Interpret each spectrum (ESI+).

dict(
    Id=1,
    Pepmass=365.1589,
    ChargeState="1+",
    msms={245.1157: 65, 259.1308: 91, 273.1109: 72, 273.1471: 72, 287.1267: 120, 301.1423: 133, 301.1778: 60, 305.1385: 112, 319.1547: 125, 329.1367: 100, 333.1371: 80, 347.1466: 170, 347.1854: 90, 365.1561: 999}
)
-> Likely formula C19H24O7 ([M+H]+, ion C19H25O7+). Eluted at 5.6 min.
Assigned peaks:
  365.1561 = C19H25O7+ (precursor)
  347.1466 = C19H23O6+ loss of H2O
  329.1367 = C19H21O5+ loss of 2 H2O
  301.1423 = C18H21O4+ loss of CH2O2 + H2O
  287.1267 = C17H19O4+ loss of C2H6O3
  273.1471 = C17H21O3+ loss of C2H4O4
  273.1109 = C16H17O4+ loss of C3H8O3
  259.1308 = C16H19O3+ loss of C3H6O4
  245.1157 = C15H17O3+ loss of C4H8O4

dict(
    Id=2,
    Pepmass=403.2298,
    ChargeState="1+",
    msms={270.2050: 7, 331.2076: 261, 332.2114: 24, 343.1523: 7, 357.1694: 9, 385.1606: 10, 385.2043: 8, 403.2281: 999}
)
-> Likely formula C18H36O8 ([M+Na]+, ion C18H36NaO8+). Class: Carboxylic acids and derivatives. Eluted at 5.8 min.
Assigned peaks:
  403.2281 = C18H36NaO8+ (precursor)
  331.2076 = C15H32NaO6+ loss of C3H4O2
Structure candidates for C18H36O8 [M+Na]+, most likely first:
  CCC(C)COCCOCCOCCOCCOCCOCCC(=O)O (27%)
  CCCCCOCCOCCOCCOCCOCCOCCC(=O)O (22%)
  CC(O)COC(C)COC(C)COC(C)COC(C)COCCC(=O)O (5%)
  other (46%)

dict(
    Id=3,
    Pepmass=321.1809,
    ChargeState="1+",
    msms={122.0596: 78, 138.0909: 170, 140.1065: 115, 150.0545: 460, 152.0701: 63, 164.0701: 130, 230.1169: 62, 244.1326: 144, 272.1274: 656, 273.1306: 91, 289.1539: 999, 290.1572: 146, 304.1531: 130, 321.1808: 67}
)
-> Likely formula C17H24N2O4 ([M+H]+, ion C17H25N2O4+). Eluted at 5.9 min.
Assigned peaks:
  321.1808 = C17H25N2O4+ (precursor)
  304.1531 = C17H22NO4+ loss of NH3
  289.1539 = C16H21N2O3+ loss of CH4O
  272.1274 = C16H18NO3+ loss of CH7NO
  244.1326 = C15H18NO2+ loss of C2H7NO2
  230.1169 = C14H16NO2+ loss of C3H9NO2
  164.0701 = C9H10NO2+ loss of C8H15NO2
  152.0701 = C8H10NO2+ loss of C9H15NO2
  150.0545 = C8H8NO2+ loss of C9H17NO2
  140.1065 = C8H14NO+ loss of C9H11NO3
  138.0909 = C8H12NO+ loss of C9H13NO3
  122.0596 = C7H8NO+ loss of C10H17NO3

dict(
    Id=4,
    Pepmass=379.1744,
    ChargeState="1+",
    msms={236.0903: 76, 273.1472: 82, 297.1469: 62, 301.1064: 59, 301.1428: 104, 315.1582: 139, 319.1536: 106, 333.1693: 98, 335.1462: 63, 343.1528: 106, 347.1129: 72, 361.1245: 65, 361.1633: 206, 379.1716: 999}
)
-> Likely formula C20H26O7 ([M+H]+, ion C20H27O7+). Eluted at 5.7 min.
Assigned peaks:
  379.1716 = C20H27O7+ (precursor)
  361.1633 = C20H25O6+ loss of H2O
  343.1528 = C20H23O5+ loss of 2 H2O
  335.1462 = C18H23O6+ loss of C2H4O
  333.1693 = C19H25O5+ loss of CH2O2
  319.1536 = C18H23O5+ loss of C2H4O2
  315.1582 = C19H23O4+ loss of CH2O2 + H2O
  301.1428 = C18H21O4+ loss of C2H6O3
  301.1064 = C17H17O5+ loss of C3H10O2
  297.1469 = C19H21O3+ loss of CH6O4
  273.1472 = C17H21O3+ loss of C3H6O4

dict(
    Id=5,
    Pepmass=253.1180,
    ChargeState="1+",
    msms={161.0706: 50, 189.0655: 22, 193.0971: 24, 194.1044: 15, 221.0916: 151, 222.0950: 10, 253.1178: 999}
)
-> Likely formula C12H16N2O4 ([M+H]+, ion C12H17N2O4+). Class: Benzene and substituted derivatives. Eluted at 5.0 min.
Assigned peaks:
  253.1178 = C12H17N2O4+ (precursor)
  221.0916 = C11H13N2O3+ loss of CH4O
  193.0971 = C10H13N2O2+ loss of C2H4O2
  189.0655 = C10H9N2O2+ loss of C2H8O2
  161.0706 = C9H9N2O+ loss of C3H8O3
Structure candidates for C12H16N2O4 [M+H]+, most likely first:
  COC(=O)Nc1cc(C)c(NC(=O)OC)cc1C (in silico) (11%)
  methyl 3-[5-(3-methoxy-3-oxopropyl)pyrazin-2-yl]propanoate, COC(=O)CCc1cnc(CCC(=O)OC)cn1 (7%)
  COC(=O)CCc1cnc(CCC(=O)OC)nc1 (3%)
  other (79%)

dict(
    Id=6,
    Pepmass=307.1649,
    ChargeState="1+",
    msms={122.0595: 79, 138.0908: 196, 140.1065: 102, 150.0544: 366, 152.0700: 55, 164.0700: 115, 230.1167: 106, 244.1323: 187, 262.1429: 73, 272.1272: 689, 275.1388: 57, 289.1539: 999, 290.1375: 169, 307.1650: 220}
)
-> Ion formula C16H23N2O4+; adduct and structure open. Eluted at 5.0 min.
Assigned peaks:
  307.1650 = C16H23N2O4+ (precursor)
  290.1375 = C16H20NO4+ loss of NH3
  289.1539 = C16H21N2O3+ loss of H2O
  272.1272 = C16H18NO3+ loss of H2O + NH3
  262.1429 = C15H20NO3+ loss of CH3NO
  244.1323 = C15H18NO2+ loss of CH5NO2
  230.1167 = C14H16NO2+ loss of C2H7NO2
  164.0700 = C9H10NO2+ loss of C7H13NO2
  152.0700 = C8H10NO2+ loss of C8H13NO2
  150.0544 = C8H8NO2+ loss of C8H15NO2
  140.1065 = C8H14NO+ loss of C8H9NO3
  138.0908 = C8H12NO+ loss of C8H11NO3
  122.0595 = C7H8NO+ loss of C9H15NO3

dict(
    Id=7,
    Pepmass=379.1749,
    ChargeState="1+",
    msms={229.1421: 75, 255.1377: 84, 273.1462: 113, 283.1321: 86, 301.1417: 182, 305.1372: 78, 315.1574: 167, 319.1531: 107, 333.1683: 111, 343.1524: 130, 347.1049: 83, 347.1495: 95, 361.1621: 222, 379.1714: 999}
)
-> Likely formula C20H26O7 ([M+H]+, ion C20H27O7+). Eluted at 6.1 min.
Assigned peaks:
  379.1714 = C20H27O7+ (precursor)
  361.1621 = C20H25O6+ loss of H2O
  343.1524 = C20H23O5+ loss of 2 H2O
  333.1683 = C19H25O5+ loss of CH2O2
  319.1531 = C18H23O5+ loss of C2H4O2
  315.1574 = C19H23O4+ loss of CH2O2 + H2O
  305.1372 = C17H21O5+ loss of C3H6O2
  301.1417 = C18H21O4+ loss of C2H6O3
  283.1321 = C18H19O3+ loss of C2H8O4
  255.1377 = C17H19O2+ loss of C3H8O5
  229.1421 = C12H21O4+ loss of C8H6O3

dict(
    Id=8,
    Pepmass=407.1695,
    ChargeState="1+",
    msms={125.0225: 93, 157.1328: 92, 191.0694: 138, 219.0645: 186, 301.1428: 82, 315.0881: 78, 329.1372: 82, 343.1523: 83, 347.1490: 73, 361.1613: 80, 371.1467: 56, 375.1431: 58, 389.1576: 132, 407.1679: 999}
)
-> Likely formula C21H26O8 ([M+H]+, ion C21H27O8+). Eluted at 5.4 min.
Assigned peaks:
  407.1679 = C21H27O8+ (precursor)
  389.1576 = C21H25O7+ loss of H2O
  375.1431 = C20H23O7+ loss of CH4O
  371.1467 = C21H23O6+ loss of 2 H2O
  343.1523 = C20H23O5+ loss of CH2O2 + H2O
  329.1372 = C19H21O5+ loss of C2H6O3
  301.1428 = C18H21O4+ loss of C3H6O4
  219.0645 = C12H11O4+ loss of C9H16O4
  191.0694 = C11H11O3+
  125.0225 = C6H5O3+

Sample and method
Source given for the study: environmental samples
Mass spectrometer: LTQ Orbitrap Elite
Sample: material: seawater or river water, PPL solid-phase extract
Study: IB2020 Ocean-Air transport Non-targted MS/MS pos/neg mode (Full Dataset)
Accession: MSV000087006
